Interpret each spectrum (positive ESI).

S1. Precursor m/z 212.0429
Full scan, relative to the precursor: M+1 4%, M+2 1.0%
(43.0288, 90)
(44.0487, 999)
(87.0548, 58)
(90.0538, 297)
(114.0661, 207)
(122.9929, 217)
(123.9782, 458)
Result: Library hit: Phosphocreatine; C4H10N3O5P; [M+H]+; C(=O)(O)CN(C)C(N)=NP(=O)(O)O. Belongs to Organic acids and derivatives / Carboxylic acids and derivatives. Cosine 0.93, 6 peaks. RT = 7.6 min.
Peaks:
  123.9782 = CH3NO4P+ (C3H8N2O lost)
  114.0661 = C4H8N3O+ (H3PO4 lost)
  90.0538 = C3H8NO2+
  87.0548 = C3H7N2O+
  44.0487 = C2H6N+

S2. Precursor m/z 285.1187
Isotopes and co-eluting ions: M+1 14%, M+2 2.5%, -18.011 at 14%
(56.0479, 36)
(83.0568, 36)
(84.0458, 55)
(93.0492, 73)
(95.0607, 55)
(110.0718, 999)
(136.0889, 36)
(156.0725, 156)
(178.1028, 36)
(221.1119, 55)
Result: Likely formula C11H16N4O5 ([M+H]+, ion C11H17N4O5+). Likely class: Carboxylic acids and derivatives. RT = 7.4 min.
Peaks:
  110.0718 = C5H8N3+
  95.0607 = C5H7N2+
  84.0458 = C4H6NO+
Structure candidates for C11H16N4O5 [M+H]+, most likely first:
  Glutamylhistidine, NC(CCC(=O)O)C(=O)NC(Cc1c[nH]cn1)C(=O)O: 0.22
  something else: 0.78

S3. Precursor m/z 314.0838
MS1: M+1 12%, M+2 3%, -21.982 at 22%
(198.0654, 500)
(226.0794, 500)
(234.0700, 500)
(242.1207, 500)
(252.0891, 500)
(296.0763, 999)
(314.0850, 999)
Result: Composition C11H17NNaO8+; not identified further. This ion alone may not settle the call. RT = 7.5 min.
Peaks:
  314.0850 = C11H17NNaO8+ (precursor)
  296.0763 = C11H15NNaO7+ (H2O lost)

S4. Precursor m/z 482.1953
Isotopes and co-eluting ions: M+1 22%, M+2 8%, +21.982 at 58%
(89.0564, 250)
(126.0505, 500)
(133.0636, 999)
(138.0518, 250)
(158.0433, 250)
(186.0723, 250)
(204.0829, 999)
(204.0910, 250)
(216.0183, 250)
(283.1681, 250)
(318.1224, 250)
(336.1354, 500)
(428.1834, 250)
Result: Likely formula C18H31N3O12 ([M+H]+, ion C18H32N3O12+). RT = 7.6 min.
Peaks:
  428.1834 = C15H30N3O11+ (C3H2O lost)
  186.0723 = C3H12N3O6+
  158.0433 = C6H8NO4+
Structure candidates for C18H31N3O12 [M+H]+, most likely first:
  CC(=O)NC1C(NC(=O)CC(N)C(=O)O)OC(COC2OC(C)C(O)C(O)C2O)C(O)C1O: 0.33
  CC(=O)NC1C(O)C(O)C(CO)OC1N(C(CC(N)=O)C(=O)O)C1OC(C)C(O)C(O)C1O: 0.03
  something else: 0.64

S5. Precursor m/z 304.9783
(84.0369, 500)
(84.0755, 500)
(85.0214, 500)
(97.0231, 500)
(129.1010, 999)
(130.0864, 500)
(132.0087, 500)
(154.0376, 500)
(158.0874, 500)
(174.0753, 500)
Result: Unknown. RT = 7.2 min

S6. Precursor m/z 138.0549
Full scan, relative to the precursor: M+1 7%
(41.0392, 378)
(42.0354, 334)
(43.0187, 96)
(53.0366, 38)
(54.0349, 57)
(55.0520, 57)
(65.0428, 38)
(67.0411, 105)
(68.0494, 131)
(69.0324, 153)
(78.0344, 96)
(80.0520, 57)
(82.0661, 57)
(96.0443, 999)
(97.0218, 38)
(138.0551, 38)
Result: Composition C7H8NO2+; not identified further. RT = 7.3 min.
Peaks:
  138.0551 = C7H8NO2+ (precursor)
  96.0443 = C5H6NO+ (C2H2O lost)
  82.0661 = C5H8N+ (C2O2 lost)
  78.0344 = C5H4N+ (C2H4O2 lost)
  69.0324 = C4H5O+ (C3H3NO lost)
  68.0494 = C4H6N+ (C3H2O2 lost)
  54.0349 = C3H4N+ (C4H4O2 lost)
  43.0187 = C2H3O+ (C5H5NO lost)
  41.0392 = C3H5+ (C4H3NO2 lost)

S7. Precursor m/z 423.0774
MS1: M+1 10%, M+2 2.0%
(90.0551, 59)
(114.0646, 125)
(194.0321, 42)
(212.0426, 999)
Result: Composition C8H21N6O10P2+; not identified further. Likely class: Carboxylic acids and derivatives. RT = 7.6 min.
Peaks:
  90.0551 = C3H8NO2+

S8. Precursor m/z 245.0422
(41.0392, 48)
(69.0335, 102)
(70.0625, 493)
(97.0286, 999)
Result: Composition C6H14O8P+; not identified further. Likely class: Organooxygen compounds. RT = 7.2 min.
Peaks:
  97.0286 = C5H5O2+
  69.0335 = C4H5O+
  41.0392 = C3H5+
Structure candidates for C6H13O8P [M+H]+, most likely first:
  COC1OC(COP(=O)(O)O)C(O)C1O: 0.46
  COC1C(COP(=O)(O)O)OC(O)C1O: 0.06
  something else: 0.48

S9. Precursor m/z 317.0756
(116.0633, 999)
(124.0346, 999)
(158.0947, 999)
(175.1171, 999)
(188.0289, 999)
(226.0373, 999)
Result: Likely formula C10H18N2O6S ([M+Na]+, ion C10H18N2NaO6S+). Likely class: Carboxylic acids and derivatives. This ion alone may not settle the call. RT = 7.1 min.
Peaks:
  226.0373 = C6H12NO6S+ (C4H6NNa lost)
  158.0947 = C9H13NNa+

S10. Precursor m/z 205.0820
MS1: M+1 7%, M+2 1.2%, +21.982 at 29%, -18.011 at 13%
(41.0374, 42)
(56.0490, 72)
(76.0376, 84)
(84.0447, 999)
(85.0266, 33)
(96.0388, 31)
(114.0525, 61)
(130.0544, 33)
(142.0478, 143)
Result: Best ion formula, uncertain: C7H13N2O5+. This ion alone may not settle the call. RT = 7.1 min.
Peaks:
  84.0447 = C4H6NO+
  56.0490 = C3H6N+
  41.0374 = C3H5+

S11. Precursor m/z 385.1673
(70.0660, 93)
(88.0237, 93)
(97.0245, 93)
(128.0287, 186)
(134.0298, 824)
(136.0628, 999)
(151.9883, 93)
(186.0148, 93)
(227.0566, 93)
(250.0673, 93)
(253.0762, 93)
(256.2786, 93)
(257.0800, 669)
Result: Likely formula C14H26N4O7 ([M+Na]+, ion C14H26N4NaO7+). This ion alone may not settle the call. RT = 6.9 min.
Peaks:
  227.0566 = C10H11O6+
  70.0660 = C4H8N+

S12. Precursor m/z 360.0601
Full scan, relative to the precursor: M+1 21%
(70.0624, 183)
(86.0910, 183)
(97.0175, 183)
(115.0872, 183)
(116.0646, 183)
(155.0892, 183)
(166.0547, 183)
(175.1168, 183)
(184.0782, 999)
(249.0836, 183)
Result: Not annotated. RT = 7.4 min

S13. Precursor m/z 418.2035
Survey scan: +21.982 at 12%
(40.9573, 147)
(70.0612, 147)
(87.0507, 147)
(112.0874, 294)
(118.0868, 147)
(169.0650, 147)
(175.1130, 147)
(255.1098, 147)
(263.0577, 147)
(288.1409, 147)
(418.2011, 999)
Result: No confident match or formula. RT = 6.9 min

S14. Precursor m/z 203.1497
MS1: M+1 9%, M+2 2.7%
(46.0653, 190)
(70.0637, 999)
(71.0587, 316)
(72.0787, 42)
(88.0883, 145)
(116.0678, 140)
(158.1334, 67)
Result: Likely formula C8H18N4O2 ([M+H]+, ion C8H19N4O2+). Likely class: Carboxylic acids and derivatives. RT = 7.5 min.
Peaks:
  70.0637 = C4H8N+
  46.0653 = C2H8N+

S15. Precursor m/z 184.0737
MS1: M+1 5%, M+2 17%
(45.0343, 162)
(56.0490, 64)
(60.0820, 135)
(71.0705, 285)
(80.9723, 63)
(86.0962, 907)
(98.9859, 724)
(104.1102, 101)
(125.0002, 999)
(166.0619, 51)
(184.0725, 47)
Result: Composition C5H15NO4P+; not identified further. RT = 7.4 min.
Peaks:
  184.0725 = C5H15NO4P+ (precursor)
  166.0619 = C5H13NO3P+ (H2O lost)
  125.0002 = C2H6O4P+ (C3H9N lost)
  86.0962 = C5H12N+ (H3PO4 lost)
  80.9723 = H2O3P+
  60.0820 = C3H10N+
  56.0490 = C3H6N+
  45.0343 = C2H5O+

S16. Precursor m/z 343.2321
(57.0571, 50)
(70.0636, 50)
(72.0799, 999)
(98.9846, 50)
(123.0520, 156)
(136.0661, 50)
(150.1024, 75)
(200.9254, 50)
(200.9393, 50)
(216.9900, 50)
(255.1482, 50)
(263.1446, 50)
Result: Unassigned. RT = 7.3 min

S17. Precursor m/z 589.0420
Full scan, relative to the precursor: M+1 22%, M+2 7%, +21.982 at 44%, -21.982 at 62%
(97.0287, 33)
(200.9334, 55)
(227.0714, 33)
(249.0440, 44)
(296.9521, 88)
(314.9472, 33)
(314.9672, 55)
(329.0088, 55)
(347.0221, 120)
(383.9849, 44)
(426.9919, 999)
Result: Level 3: C15H24N2O17P2 | [M+Na]+ | Uridine diphosphate glucose or isomer | O=c1ccn(C2OC(COP(=O)(O)OP(=O)(O)OC3OC(CO)C(O)C(O)C3O)C(O)C2O)c(=O)[nH]1. Compound class: Nucleosides, nucleotides, and analogues / Pyrimidine nucleotides. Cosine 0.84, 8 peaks. RT = 7.5 min.
Peaks:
  426.9919 = C9H14N2NaO12P2+
  200.9334 = C2H3O7P2+

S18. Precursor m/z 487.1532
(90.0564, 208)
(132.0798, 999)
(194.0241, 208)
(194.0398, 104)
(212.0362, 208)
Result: Composition C18H28N2NaO12+; not identified further. This ion alone may not settle the call. RT = 7.6 min.
Peaks:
  132.0798 = C9H10N+
  90.0564 = C3H8NO2+

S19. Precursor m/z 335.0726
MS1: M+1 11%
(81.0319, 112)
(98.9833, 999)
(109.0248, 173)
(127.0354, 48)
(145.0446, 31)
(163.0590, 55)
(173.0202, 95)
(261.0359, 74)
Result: Likely formula C9H19O11P ([M+H]+, ion C9H20O11P+). Likely class: Glycerophospholipids. RT = 7.3 min.
Peaks:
  261.0359 = C6H14O9P+ (C3H6O2 lost)
  173.0202 = C3H10O6P+
  163.0590 = C6H11O5+
  98.9833 = H4O4P+
  81.0319 = C5H5O+
Structure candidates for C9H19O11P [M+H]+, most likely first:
  Glycerylphosphoinositol, O=P(O)(OCC(O)CO)OC1C(O)C(O)C(O)C(O)C1O: 0.39
  O=P(O)(OCC(O)CO)OC1OC(CO)C(O)C(O)C1O: 0.04
  O=P(O)(OC(CO)CO)OC1C(O)C(O)C(O)C(O)C1O (in silico): 0.03
  something else: 0.54

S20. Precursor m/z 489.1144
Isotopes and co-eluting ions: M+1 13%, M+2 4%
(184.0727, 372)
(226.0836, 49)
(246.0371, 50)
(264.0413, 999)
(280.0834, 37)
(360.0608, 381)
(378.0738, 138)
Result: C14H27N4O11P2, seen as [M]+. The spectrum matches Citicoline, C[N+](C)(C)CCOP(=O)(O)OP(=O)(O)OCC1OC(n2ccc(N)nc2=O)C(O)C1O (MSI level 2). (Nucleosides, nucleotides, and analogues > Pyrimidine nucleotides). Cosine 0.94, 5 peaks. RT = 7.4 min

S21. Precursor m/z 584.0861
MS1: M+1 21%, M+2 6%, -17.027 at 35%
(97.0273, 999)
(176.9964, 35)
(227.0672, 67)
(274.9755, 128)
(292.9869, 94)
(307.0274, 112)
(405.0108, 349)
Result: Level 2: Uridine diphosphate glucose | C15H24N2O17P2 | [M+NH4]+ | O=c1ccn(C2OC(COP(=O)(O)OP(=O)(O)OC3OC(CO)C(O)C(O)C3O)C(O)C2O)c(=O)[nH]1 A positional isomer or stereoisomer could give the same spectrum. (Nucleosides, nucleotides, and analogues / Pyrimidine nucleotides). RT = 7.5 min.
Peaks:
  97.0273 = C5H5O2+

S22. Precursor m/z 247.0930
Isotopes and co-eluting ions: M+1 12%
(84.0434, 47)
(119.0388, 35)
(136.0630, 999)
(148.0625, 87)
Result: Composition C10H11N6O2+; not identified further. RT = 7.6 min.
Peaks:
  148.0625 = C6H6N5+ (C4H5NO2 lost)
  84.0434 = C4H6NO+
Structure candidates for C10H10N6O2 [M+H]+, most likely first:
  Nc1ncnc2c1ncn2C1CCC(=O)NC1=O (in silico): 0.09
  O=C1CCC(C(=O)Nc2ncnc3nc[nH]c23)N1 (in silico): 0.06
  something else: 0.85

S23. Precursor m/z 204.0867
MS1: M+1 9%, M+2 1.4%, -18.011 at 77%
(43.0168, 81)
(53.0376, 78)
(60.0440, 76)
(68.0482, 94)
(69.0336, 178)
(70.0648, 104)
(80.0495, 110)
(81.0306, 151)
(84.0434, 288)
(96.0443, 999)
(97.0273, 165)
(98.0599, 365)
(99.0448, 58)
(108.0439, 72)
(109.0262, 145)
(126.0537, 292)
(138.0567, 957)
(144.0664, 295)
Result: Composition C8H14NO5+; not identified further. Likely class: Organooxygen compounds. RT = 7.3 min.
Peaks:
  144.0664 = C6H10NO3+ (C2H4O2 lost)
  126.0537 = C6H8NO2+ (C2H6O3 lost)
  108.0439 = C6H6NO+ (C2H8O4 lost)
  99.0448 = C5H7O2+
  98.0599 = C5H8NO+
  97.0273 = C5H5O2+
  96.0443 = C5H6NO+
  84.0434 = C4H6NO+
  80.0495 = C5H6N+
  70.0648 = C4H8N+
  69.0336 = C4H5O+
  68.0482 = C4H6N+
  60.0440 = C2H6NO+
  53.0376 = C4H5+
  43.0168 = C2H3O+

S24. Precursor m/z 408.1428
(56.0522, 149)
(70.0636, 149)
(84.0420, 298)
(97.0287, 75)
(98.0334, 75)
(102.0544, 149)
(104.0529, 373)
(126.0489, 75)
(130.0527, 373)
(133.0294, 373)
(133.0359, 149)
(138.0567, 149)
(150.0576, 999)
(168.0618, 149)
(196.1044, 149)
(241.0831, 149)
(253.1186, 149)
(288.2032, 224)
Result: Likely formula C15H25N3O8S ([M+H]+, ion C15H26N3O8S+). RT = 7.3 min.
Peaks:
  253.1186 = C12H17N2O4+
  168.0618 = C3H10N3O5+
  150.0576 = C5H12NO2S+
  138.0567 = C4H12NO2S+
  133.0294 = C8H5O2+
  104.0529 = C4H10NS+
  102.0544 = C4H8NO2+
  98.0334 = C3H4N3O+
  97.0287 = C5H5O2+
  70.0636 = C4H8N+
Structure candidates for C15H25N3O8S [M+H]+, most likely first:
  gamma-Glutamyl-gamma-glutamyl-methionine, CSCCC(NC(=O)CCC(NC(=O)CCC(N)C(=O)O)C(=O)O)C(=O)O: 0.32
  CSCCC(NC(=O)C(CCC(=O)O)NC(=O)CCC(N)C(=O)O)C(=O)O (in silico): 0.07
  Glu-Glu-Met, CSCCC(NC(=O)C(CCC(=O)O)NC(=O)C(N)CCC(=O)O)C(=O)O: 0.06
  something else: 0.55

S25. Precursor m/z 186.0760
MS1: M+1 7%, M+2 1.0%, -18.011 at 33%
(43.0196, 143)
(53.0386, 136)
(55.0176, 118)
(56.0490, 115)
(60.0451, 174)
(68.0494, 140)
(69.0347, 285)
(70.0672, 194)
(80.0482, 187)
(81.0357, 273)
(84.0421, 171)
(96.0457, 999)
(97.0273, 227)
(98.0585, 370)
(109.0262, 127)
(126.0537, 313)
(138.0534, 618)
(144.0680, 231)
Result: Composition C8H12NO4+; not identified further. RT = 7.3 min.
Peaks:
  138.0534 = C7H8NO2+ (CH4O2 lost)
  126.0537 = C6H8NO2+ (C2H4O2 lost)
  98.0585 = C5H8NO+ (C3H4O3 lost)
  97.0273 = C5H5O2+ (C3H7NO2 lost)
  96.0457 = C5H6NO+ (C3H6O3 lost)
  80.0482 = C5H6N+
  69.0347 = C4H5O+
  68.0494 = C4H6N+
  60.0451 = C2H6NO+
  56.0490 = C3H6N+
  55.0176 = C3H3O+
  53.0386 = C4H5+

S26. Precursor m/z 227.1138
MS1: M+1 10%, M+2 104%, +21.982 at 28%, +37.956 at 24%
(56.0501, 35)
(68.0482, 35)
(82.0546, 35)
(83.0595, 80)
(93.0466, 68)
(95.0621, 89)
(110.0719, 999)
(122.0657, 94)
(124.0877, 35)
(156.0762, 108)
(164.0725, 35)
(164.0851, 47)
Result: Neutral formula C9H14N4O3 ([M+H]+); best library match Carnosine, SMILES NCCC(O)=NC(Cc1cnc[nH]1)C(=O)O. (Organic acids and derivatives > Peptidomimetics). RT = 6.9 min.
Peaks:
  156.0762 = C6H10N3O2+ (C3H5NO lost)
  110.0719 = C5H8N3+ histidine immonium
  83.0595 = C4H7N2+ (*Cc1cnc[nH]1)
  68.0482 = C4H6N+
  56.0501 = C3H6N+

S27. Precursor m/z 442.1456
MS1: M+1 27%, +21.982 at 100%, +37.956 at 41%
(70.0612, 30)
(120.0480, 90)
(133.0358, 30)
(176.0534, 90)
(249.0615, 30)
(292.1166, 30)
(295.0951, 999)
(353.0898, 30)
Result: [M+H]+ of C19H19N7O6: folic acid, Nc1nc(=O)c2nc(CNc3ccc(C(=O)NC(CCC(=O)O)C(=O)O)cc3)cnc2[nH]1. Likely class: Carboxylic acids and derivatives. RT = 7.2 min.
Structure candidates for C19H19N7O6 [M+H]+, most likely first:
  folic acid, Nc1nc(=O)c2nc(CNc3ccc(C(=O)NC(CCC(=O)O)C(=O)O)cc3)cnc2[nH]1: 0.97
  something else: 0.03

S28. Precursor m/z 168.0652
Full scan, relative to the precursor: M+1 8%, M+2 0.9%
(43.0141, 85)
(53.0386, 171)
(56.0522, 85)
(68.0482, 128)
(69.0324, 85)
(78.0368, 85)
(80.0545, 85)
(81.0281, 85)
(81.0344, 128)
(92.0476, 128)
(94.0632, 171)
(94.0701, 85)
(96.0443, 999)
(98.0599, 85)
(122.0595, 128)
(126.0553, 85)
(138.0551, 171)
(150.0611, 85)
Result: Composition C8H10NO3+; not identified further. May be an in-source fragment. RT = 7.3 min.
Peaks:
  138.0551 = C7H8NO2+ (CH2O lost)
  126.0553 = C6H8NO2+ (C2H2O lost)
  122.0595 = C7H8NO+ (CH2O2 lost)
  98.0599 = C5H8NO+ (C3H2O2 lost)
  96.0443 = C5H6NO+ (C3H4O2 lost)
  81.0344 = C5H5O+ (C3H5NO2 lost)
  69.0324 = C4H5O+ (C4H5NO2 lost)
  68.0482 = C4H6N+
  53.0386 = C4H5+

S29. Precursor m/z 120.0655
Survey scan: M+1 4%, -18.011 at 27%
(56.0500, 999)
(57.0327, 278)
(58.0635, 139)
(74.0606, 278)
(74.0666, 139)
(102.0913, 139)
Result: Likely formula C4H9NO3 ([M+H]+, ion C4H10NO3+). Likely class: Carboxylic acids and derivatives. RT = 7.0 min.
Peaks:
  74.0606 = C3H8NO+ (CH2O2 lost)
  58.0635 = C3H8N+ (CH2O3 lost)
  57.0327 = C3H5O+ (CH5NO2 lost)
  56.0500 = C3H6N+ (CH2O2 + H2O lost)
Structure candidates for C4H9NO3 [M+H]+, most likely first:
  threonine, CC(O)C(N)C(=O)O: 0.31
  N-(1,1-dihydroxypropan-2-yl)formamide, CC(NC=O)C(O)O: 0.04
  N-(1,2-dihydroxypropyl)formamide, CC(O)C(O)NC=O: 0.03
  something else: 0.62

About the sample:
Organism: Homo sapiens
Instrument: ABI Sciex 6600 TripleTOF
Run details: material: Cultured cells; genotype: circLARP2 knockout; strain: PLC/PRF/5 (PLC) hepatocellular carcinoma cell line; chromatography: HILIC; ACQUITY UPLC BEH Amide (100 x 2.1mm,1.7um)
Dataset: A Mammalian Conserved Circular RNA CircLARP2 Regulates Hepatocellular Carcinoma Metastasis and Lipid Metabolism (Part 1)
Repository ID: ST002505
